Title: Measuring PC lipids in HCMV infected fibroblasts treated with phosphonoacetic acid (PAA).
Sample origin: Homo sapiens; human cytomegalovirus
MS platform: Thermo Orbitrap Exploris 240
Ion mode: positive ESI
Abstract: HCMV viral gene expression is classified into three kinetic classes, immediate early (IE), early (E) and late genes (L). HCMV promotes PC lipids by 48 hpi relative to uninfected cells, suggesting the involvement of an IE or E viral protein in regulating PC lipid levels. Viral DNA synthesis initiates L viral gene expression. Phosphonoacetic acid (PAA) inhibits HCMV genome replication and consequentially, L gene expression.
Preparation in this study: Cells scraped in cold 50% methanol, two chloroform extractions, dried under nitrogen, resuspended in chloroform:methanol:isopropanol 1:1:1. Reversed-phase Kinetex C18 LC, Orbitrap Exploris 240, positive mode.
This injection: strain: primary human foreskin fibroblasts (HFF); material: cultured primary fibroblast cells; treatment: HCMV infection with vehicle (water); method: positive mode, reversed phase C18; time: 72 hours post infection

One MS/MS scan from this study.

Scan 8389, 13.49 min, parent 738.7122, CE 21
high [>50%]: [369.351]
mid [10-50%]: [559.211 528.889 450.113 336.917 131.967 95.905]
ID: cholesteryl ester; CE 23:1; C50H88O2; [M+NH4]+. Double-bond position and branching are not determined.
